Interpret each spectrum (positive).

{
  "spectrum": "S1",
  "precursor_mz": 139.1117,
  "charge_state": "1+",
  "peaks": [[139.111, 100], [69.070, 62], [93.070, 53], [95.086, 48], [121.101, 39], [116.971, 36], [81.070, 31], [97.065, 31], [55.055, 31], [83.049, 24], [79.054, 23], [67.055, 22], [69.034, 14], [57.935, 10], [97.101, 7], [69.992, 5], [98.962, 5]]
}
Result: Ion formula C9H15O+; adduct and structure open. May be an in-source fragment. RT 7.5 min. CE 40.
Fragment ions: 55.055 C4H7+ (C5H8O lost); 67.055 C5H7+ (C4H8O lost); 69.034 C4H5O+ (C5H10 lost); 69.070 C5H9+ (C4H6O lost); 79.054 C6H7+ (C3H8O lost); 81.070 C6H9+ (C3H6O lost); 83.049 C5H7O+ (C4H8 lost); 93.070 C7H9+ (C2H6O lost); 95.086 C7H11+ (C2H4O lost); 97.065 C6H9O+ (C3H6 lost); 97.101 C7H13+ (C2H2O lost); 121.101 C9H13+ (H2O lost); 139.111 C9H15O+ precursor

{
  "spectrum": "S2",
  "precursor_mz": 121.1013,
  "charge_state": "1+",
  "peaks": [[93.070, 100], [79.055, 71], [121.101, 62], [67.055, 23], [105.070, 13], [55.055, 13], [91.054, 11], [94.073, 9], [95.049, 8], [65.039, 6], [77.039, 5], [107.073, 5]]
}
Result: Ion formula C9H13+; adduct and structure open. RT 7.5 min. CE 40.
Fragment ions: 55.055 C4H7+ (C5H6 lost); 65.039 C5H5+ (C4H8 lost); 67.055 C5H7+ (C4H6 lost); 77.039 C6H5+ (C3H8 lost); 79.055 C6H7+ (C3H6 lost); 91.054 C7H7+ (C2H6 lost); 93.070 C7H9+ (C2H4 lost); 105.070 C8H9+ (CH4 lost); 121.101 C9H13+ precursor

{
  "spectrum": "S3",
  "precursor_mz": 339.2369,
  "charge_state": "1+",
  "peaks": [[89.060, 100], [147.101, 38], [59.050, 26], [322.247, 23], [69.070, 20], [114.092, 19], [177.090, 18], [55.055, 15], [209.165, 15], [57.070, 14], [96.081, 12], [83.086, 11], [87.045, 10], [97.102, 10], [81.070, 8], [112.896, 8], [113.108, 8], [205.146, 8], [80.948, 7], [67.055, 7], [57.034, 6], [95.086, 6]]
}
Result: Likely formula C16H34O7 ([M+H]+, ion C16H35O7+). Likely class: Organooxygen compounds. RT 7.5 min. CE 40.
Fragment ions: 55.055 C4H7+; 57.034 C3H5O+; 57.070 C4H9+; 59.050 C3H7O+; 67.055 C5H7+; 69.070 C5H9+; 81.070 C6H9+; 83.086 C6H11+; 87.045 C4H7O2+; 89.060 C4H9O2+; 95.086 C7H11+; 97.102 C7H13+; 147.101 C7H15O3+
Chance of each structure for C16H34O7 [M+H]+: CC(O)COC(C)COC(C)COC(C)COCCOCCO: 0.09; CC(CO)OCC(C)OCC(C)OCC(C)OCCOCCO (in silico): 0.03; none of these: 0.88

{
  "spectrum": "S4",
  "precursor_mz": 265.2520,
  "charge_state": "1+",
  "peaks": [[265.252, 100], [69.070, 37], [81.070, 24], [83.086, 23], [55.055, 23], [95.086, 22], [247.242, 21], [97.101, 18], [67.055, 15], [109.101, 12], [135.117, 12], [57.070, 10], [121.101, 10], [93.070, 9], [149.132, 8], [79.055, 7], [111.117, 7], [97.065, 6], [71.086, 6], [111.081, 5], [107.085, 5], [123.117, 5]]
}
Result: Ion formula C18H33O+; adduct and structure open. Likely class: Fatty Acyls. RT 7.5 min. CE 40.
Fragment ions: 55.055 C4H7+; 57.070 C4H9+; 67.055 C5H7+; 69.070 C5H9+; 71.086 C5H11+; 79.055 C6H7+; 81.070 C6H9+; 83.086 C6H11+; 93.070 C7H9+; 95.086 C7H11+; 97.065 C6H9O+; 97.101 C7H13+; 107.085 C8H11+; 109.101 C8H13+; 111.081 C7H11O+; 111.117 C8H15+; 121.101 C9H13+; 123.117 C9H15+; 135.117 C10H15+; 149.132 C11H17+; 247.242 C18H31+ (H2O lost); 265.252 C18H33O+ precursor

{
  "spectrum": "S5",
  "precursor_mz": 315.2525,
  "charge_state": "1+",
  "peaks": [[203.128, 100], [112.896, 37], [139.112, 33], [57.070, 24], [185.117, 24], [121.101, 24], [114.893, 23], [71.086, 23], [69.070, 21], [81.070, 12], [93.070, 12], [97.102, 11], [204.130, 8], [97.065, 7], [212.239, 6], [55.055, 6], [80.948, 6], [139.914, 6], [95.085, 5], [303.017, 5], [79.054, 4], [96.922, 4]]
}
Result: Likely formula C18H34O4 ([M+H]+, ion C18H35O4+). Likely class: Fatty Acyls. RT 7.5 min. CE 40.
Fragment ions: 55.055 C4H7+; 57.070 C4H9+; 69.070 C5H9+; 71.086 C5H11+; 79.054 C6H7+; 81.070 C6H9+; 93.070 C7H9+; 95.085 C7H11+; 97.065 C6H9O+; 97.102 C7H13+; 121.101 C9H13+; 139.112 C9H15O+; 185.117 C10H17O3+; 203.128 C10H19O4+
Chance of each structure for C18H34O4 [M+H]+: 10-(2-ethylhexoxy)-10-oxodecanoic acid, CCCCC(CC)COC(=O)CCCCCCCCC(=O)O: 0.13; Dibutyl sebacate, CCCCOC(=O)CCCCCCCCC(=O)OCCCC: 0.10; 10-octoxy-10-oxodecanoic acid, CCCCCCCCOC(=O)CCCCCCCCC(=O)O: 0.05; none of these: 0.72

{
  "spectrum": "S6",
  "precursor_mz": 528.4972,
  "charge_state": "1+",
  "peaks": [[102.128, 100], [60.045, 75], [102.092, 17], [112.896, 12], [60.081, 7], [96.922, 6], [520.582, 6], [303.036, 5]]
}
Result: Level 4: C32H66NO4+. RT 7.5 min. CE 40.

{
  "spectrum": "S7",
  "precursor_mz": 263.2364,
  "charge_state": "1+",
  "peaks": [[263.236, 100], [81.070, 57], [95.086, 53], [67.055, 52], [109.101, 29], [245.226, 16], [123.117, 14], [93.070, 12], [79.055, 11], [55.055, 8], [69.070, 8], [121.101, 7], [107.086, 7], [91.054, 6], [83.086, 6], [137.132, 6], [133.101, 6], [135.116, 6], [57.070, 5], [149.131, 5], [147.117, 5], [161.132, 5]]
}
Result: Ion formula C18H31O+; adduct and structure open. Likely class: Fatty Acyls. RT 7.5 min. CE 40.
Fragment ions: 55.055 C4H7+; 57.070 C4H9+; 67.055 C5H7+; 69.070 C5H9+; 79.055 C6H7+; 81.070 C6H9+; 83.086 C6H11+; 91.054 C7H7+; 93.070 C7H9+; 95.086 C7H11+; 107.086 C8H11+; 109.101 C8H13+; 121.101 C9H13+; 123.117 C9H15+; 133.101 C10H13+; 135.116 C10H15+; 137.132 C10H17+; 147.117 C11H15+; 161.132 C12H17+; 245.226 C18H29+ (H2O lost); 263.236 C18H31O+ precursor

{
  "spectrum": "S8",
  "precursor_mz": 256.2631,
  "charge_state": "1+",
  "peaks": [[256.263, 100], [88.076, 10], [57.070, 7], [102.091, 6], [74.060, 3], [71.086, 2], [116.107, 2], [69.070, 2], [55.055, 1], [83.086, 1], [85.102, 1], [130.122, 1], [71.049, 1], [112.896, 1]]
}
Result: Putatively Palmitamide (C16H33NO, [M+H]+): CCCCCCCCCCCCCCCC(N)=O In shorthand, FA 16:0 amide. Chain, branch and double-bond positions are not determined. Compound class: Lipids and lipid-like molecules / Fatty Acyls. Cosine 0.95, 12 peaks. RT 7.5 min. CE 40.
Fragment ions: 55.055 C4H7+; 57.070 C4H9+; 69.070 C5H9+; 71.049 C4H7O+; 71.086 C5H11+; 74.060 C3H8NO+; 83.086 C6H11+; 85.102 C6H13+; 88.076 C4H10NO+; 102.091 C5H12NO+; 116.107 C6H14NO+; 130.122 C7H16NO+; 256.263 C16H34NO+ precursor

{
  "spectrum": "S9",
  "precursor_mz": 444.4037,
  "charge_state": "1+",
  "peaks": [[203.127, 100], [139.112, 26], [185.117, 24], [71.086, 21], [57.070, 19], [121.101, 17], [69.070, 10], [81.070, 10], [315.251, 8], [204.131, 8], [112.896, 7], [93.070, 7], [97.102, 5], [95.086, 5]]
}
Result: Likely formula C26H50O4 ([M+NH4]+, ion C26H54NO4+). Likely class: Fatty Acyls. RT 7.5 min. CE 40.
Fragment ions: 57.070 C4H9+; 69.070 C5H9+; 71.086 C5H11+; 81.070 C6H9+; 93.070 C7H9+; 95.086 C7H11+; 97.102 C7H13+; 121.101 C9H13+; 139.112 C9H15O+; 185.117 C10H17O3+; 203.127 C10H19O4+
Chance of each structure for C26H50O4 [M+NH4]+: bis (2ethylhexyl) sebacate, CCCCC(CC)COC(=O)CCCCCCCCC(=O)OCC(CC)CCCC: 0.22; Dioctyl sebacate, CCCCCCCCOC(=O)CCCCCCCCC(=O)OCCCCCCCC: 0.08; none of these: 0.70

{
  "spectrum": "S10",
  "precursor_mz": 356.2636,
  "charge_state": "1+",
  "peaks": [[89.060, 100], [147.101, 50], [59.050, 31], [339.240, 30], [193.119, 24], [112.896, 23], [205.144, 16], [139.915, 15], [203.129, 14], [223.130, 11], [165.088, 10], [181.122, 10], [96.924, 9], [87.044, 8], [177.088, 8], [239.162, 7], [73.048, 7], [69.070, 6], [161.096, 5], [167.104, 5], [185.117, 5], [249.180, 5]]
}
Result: Likely formula C16H34O7 ([M+NH4]+, ion C16H38NO7+). Likely class: Organooxygen compounds. RT 7.5 min. CE 40.
Fragment ions: 59.050 C3H7O+; 69.070 C5H9+; 87.044 C4H7O2+; 89.060 C4H9O2+; 147.101 C7H15O3+; 161.096 C11H13O+; 181.122 C11H17O2+; 185.117 C10H17O3+
Chance of each structure for C16H34O7 [M+NH4]+: CC(O)COC(C)COC(C)COC(C)COCCOCCO: 0.14; OCCCOCCCOCCCOCCCOCCOCCO (in silico): 0.04; none of these: 0.82

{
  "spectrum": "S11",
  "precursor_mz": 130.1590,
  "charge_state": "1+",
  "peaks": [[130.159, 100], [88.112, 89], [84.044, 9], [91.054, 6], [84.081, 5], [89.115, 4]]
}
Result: Ion formula C8H20N+; adduct and structure open. Likely class: Organonitrogen compounds. RT 7.5 min. CE 40.
Fragment ions: 88.112 C5H14N+ (C3H6 lost); 130.159 C8H20N+ precursor

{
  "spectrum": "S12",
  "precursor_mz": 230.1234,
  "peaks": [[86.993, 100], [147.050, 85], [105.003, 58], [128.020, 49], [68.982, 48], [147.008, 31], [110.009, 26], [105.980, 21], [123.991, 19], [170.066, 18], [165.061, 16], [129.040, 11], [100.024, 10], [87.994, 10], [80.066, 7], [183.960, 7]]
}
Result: Unassigned. RT 7.5 min. CE 40.

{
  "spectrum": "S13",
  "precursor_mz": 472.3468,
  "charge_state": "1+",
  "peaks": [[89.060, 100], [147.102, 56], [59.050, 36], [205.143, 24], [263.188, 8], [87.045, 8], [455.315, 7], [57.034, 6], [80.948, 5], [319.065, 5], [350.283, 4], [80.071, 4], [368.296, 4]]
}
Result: Likely formula C22H46O9 ([M+NH4]+, ion C22H50NO9+). Likely class: Organooxygen compounds. RT 7.5 min. CE 40.
Fragment ions: 57.034 C3H5O+; 59.050 C3H7O+; 87.045 C4H7O2+; 89.060 C4H9O2+; 147.102 C7H15O3+; 205.143 C10H21O4+

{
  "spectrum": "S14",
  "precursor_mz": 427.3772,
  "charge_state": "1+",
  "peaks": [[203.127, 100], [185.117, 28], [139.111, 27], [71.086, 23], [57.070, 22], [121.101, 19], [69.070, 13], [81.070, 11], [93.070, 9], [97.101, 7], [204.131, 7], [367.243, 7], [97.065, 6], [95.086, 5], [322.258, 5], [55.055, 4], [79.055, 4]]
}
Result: Likely formula C26H50O4 ([M+H]+, ion C26H51O4+). Likely class: Fatty Acyls. RT 7.5 min. CE 40.
Fragment ions: 55.055 C4H7+; 57.070 C4H9+; 69.070 C5H9+; 71.086 C5H11+; 79.055 C6H7+; 81.070 C6H9+; 93.070 C7H9+; 95.086 C7H11+; 97.065 C6H9O+; 97.101 C7H13+; 121.101 C9H13+; 139.111 C9H15O+; 185.117 C10H17O3+; 203.127 C10H19O4+
Chance of each structure for C26H50O4 [M+H]+: bis (2ethylhexyl) sebacate, CCCCC(CC)COC(=O)CCCCCCCCC(=O)OCC(CC)CCCC: 0.11; Dioctyl sebacate, CCCCCCCCOC(=O)CCCCCCCCC(=O)OCCCCCCCC: 0.08; none of these: 0.81

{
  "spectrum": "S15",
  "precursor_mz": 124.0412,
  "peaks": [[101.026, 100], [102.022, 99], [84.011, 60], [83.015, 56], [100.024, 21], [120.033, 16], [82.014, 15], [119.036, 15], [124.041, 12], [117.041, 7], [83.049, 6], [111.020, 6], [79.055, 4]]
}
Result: Unassigned. RT 7.5 min. CE 40.

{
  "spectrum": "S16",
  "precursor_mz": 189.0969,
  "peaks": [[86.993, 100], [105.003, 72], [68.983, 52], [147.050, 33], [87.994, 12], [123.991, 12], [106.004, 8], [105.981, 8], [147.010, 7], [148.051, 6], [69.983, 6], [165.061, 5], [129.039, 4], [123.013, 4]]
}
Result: Unassigned. RT 7.5 min. CE 40.

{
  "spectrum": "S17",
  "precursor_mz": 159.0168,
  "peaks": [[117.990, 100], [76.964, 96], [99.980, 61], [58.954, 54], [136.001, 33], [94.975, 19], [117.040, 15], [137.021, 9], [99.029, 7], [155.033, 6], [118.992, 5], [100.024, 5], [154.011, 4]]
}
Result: No confident match or formula. RT 7.5 min. CE 40.

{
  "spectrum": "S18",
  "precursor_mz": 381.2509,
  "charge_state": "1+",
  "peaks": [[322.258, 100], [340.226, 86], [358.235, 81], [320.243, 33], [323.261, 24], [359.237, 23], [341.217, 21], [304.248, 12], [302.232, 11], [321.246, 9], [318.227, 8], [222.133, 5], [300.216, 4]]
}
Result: No annotation. RT 7.5 min. CE 40.

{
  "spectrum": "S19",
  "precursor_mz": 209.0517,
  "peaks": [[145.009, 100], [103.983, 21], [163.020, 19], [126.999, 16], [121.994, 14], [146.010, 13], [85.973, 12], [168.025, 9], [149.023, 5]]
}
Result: Unknown. RT 7.5 min. CE 40.

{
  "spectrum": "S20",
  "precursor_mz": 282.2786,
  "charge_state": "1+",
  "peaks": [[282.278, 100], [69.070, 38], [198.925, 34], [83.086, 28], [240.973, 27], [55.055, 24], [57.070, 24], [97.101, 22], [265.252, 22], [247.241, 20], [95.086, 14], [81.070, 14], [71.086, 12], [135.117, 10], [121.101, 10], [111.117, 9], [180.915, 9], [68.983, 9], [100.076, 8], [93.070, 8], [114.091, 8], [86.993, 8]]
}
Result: Ion formula C18H36NO+; adduct and structure open. Likely class: Fatty Acyls. RT 7.5 min. CE 40.
Fragment ions: 55.055 C4H7+; 57.070 C4H9+; 69.070 C5H9+; 71.086 C5H11+; 81.070 C6H9+; 83.086 C6H11+; 93.070 C7H9+; 95.086 C7H11+; 97.101 C7H13+; 100.076 C5H10NO+; 111.117 C8H15+; 114.091 C6H12NO+; 121.101 C9H13+; 135.117 C10H15+; 247.241 C18H31+ (H2O + NH3 lost); 265.252 C18H33O+ (NH3 lost); 282.278 C18H36NO+ precursor

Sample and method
Sample origin: Homo sapiens
Instrument: Thermo Orbitrap Exploris 120
Sample: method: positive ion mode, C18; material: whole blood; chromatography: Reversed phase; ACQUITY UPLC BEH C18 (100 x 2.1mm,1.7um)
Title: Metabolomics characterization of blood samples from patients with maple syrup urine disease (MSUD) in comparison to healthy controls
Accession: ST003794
